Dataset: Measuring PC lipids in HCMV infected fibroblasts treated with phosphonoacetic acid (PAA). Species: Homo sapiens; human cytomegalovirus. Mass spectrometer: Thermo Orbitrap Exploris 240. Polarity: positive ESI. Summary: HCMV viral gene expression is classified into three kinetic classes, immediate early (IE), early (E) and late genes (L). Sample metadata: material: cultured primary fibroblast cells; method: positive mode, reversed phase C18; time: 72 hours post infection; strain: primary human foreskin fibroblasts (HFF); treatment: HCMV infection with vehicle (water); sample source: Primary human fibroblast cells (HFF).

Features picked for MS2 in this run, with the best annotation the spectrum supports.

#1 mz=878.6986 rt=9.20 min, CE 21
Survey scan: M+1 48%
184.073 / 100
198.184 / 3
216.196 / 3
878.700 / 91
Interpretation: [M+H]+ of PC O-44:5, C52H96NO7P (rule-based lipid annotation).
Assigned peaks: 878.700 = C52H97NO7P+ (precursor); 184.073 = C5H15NO4P+

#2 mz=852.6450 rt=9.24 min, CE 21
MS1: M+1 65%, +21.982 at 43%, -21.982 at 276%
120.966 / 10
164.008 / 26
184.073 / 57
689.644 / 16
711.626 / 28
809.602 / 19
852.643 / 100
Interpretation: The ion is C47H92NNaO8P+. Estimated probability 0.90.
Assigned peaks: 852.643 = C47H92NNaO8P+ (precursor); 809.602 = C45H87NaO8P+ (C2H5N lost); 711.626 = C45H84NaO4+ (C2H8NO4P lost); 164.008 = C2H8NNaO4P+

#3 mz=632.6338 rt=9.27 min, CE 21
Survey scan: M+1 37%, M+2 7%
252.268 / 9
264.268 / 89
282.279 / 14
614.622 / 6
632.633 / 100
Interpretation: The ion is C42H82NO2+. Class: Sphingolipids. Estimated probability 1.00.
Assigned peaks: 632.633 = C42H82NO2+ (precursor); 614.622 = C42H80NO+ (H2O lost); 282.279 = C18H36NO+; 264.268 = C18H34N+; 252.268 = C17H34N+

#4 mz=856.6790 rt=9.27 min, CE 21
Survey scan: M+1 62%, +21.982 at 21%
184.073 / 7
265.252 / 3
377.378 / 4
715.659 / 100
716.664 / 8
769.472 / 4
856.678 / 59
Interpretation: The ion is C49H95NO8P+. Estimated probability 0.99.
Assigned peaks: 856.678 = C49H95NO8P+ (precursor); 715.659 = C47H87O4+ (C2H8NO4P lost); 377.378 = C26H49O+; 184.073 = C5H15NO4P+

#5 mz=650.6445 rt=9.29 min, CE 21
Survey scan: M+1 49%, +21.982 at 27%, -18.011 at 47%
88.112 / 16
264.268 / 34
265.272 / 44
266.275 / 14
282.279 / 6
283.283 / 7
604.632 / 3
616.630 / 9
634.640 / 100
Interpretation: Level 3: Cer 18:1;O2/24:0 | C42H83NO3 | [M+H]+.
Assigned peaks: 282.279 = C18H36NO+; 264.268 = C18H34N+; 88.112 = C5H14N+

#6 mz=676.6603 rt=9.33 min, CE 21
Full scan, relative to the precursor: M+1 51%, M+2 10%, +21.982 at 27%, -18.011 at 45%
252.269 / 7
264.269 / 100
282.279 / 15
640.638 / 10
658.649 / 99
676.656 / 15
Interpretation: Head-group and chain ions give ceramide: Cer 18:1;O2/26:1, C44H85NO3, [M+H]+.
Assigned peaks: 676.656 = C44H86NO3+ (precursor); 658.649 = C44H84NO2+ (H2O lost); 640.638 = C44H82NO+ (2 H2O lost); 282.279 = C18H36NO+; 264.269 = C18H34N+; 252.269 = C17H34N+

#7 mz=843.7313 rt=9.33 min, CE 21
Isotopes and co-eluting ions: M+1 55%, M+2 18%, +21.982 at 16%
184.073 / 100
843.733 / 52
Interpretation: Lipid: SM 44:1;O2 (C49H99N2O6P, [M+H]+).
Assigned peaks: 843.733 = C49H100N2O6P+ (precursor); 184.073 = C5H15NO4P+

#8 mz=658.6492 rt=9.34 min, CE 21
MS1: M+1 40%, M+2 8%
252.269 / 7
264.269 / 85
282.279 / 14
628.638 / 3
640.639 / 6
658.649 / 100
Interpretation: The ion is C44H84NO2+. Estimated probability 1.00.
Assigned peaks: 658.649 = C44H84NO2+ (precursor); 640.639 = C44H82NO+ (H2O lost); 282.279 = C18H36NO+; 264.269 = C18H34N+; 252.269 = C17H34N+
